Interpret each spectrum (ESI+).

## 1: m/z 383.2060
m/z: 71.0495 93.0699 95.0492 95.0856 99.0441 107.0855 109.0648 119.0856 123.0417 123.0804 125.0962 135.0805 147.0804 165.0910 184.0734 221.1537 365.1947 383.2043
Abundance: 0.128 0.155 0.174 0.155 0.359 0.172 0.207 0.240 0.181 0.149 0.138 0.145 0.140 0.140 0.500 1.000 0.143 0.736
label: [C4H7O+] [C7H9+] [C6H7O+] [C7H11+] [C5H7O2+] [C8H11+] [C7H9O+] [C9H11+] - [C8H11O+] [C8H13O+] [C9H11O+] [C10H11O+] [C10H13O2+] [C9H12O4+•] [C14H21O2+] [C20H29O6+ (loss of H2O)] [precursor]
-> Formula only (level 4): ion C20H31O7+; adduct uncertain. RT = 2.5 min

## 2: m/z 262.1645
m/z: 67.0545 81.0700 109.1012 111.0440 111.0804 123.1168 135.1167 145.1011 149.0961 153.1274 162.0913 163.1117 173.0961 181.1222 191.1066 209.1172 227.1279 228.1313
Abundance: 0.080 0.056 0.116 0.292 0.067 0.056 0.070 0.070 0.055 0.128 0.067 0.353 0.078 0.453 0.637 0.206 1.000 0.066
label: [C5H7+] [C6H9+] [C8H13+] [C6H7O2+] [C7H11O+] [C9H15+] [C10H15+] [C11H13+] [C10H13O+] [C10H17O+] [C10H12NO+] [C11H15O+ (loss of CH9NO4)] [C12H13O+ (loss of H11NO4)] [C11H17O2+ (loss of CH7NO3)] [C12H15O2+ (loss of H9NO3)] [C12H17O3+ (loss of 2 H2O + NH3)] [C12H19O4+ (loss of H2O + NH3)] -
-> Likely formula C12H20O5 ([M+NH4]+, ion C12H24NO5+). (p = 0.99). RT = 2.5 min.
Ranked candidates for C12H20O5 [M+NH4]+: 4-Oxododecanedioic acid, O=C(O)CCCCCCCC(=O)CCC(=O)O (30%); 6-Oxododecanedioic acid, O=C(O)CCCCCC(=O)CCCCC(=O)O (4%); not listed (66%)

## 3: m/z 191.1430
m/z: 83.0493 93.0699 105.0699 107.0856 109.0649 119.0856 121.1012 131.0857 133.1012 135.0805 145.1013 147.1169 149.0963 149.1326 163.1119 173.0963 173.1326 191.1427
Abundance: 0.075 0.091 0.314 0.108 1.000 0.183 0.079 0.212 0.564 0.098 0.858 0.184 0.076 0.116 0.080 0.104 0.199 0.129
label: [C5H7O+] [C7H9+ (loss of C6H10O)] [C8H9+ (loss of C5H10O)] [C8H11+ (loss of C5H8O)] [C7H9O+ (loss of C6H10)] [C9H11+ (loss of C4H8O)] [C9H13+ (loss of C4H6O)] [C10H11+ (loss of C3H8O)] [C10H13+ (loss of C3H6O)] [C9H11O+ (loss of C4H8)] [C11H13+ (loss of C2H6O)] [C11H15+ (loss of C2H4O)] [C10H13O+ (loss of C3H6)] [C11H17+ (loss of C2H2O)] [C11H15O+ (loss of C2H4)] - [C13H17+ (loss of H2O)] [precursor]
-> Composition C13H19O+; not identified further. (p = 1.00). RT = 2.6 min

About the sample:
Source given for the study: environmental samples
Mass spectrometer: Q Exactive
Preparation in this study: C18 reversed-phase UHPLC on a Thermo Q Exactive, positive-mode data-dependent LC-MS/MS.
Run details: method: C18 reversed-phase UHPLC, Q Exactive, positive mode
Study: EMP 500 Metabolomics
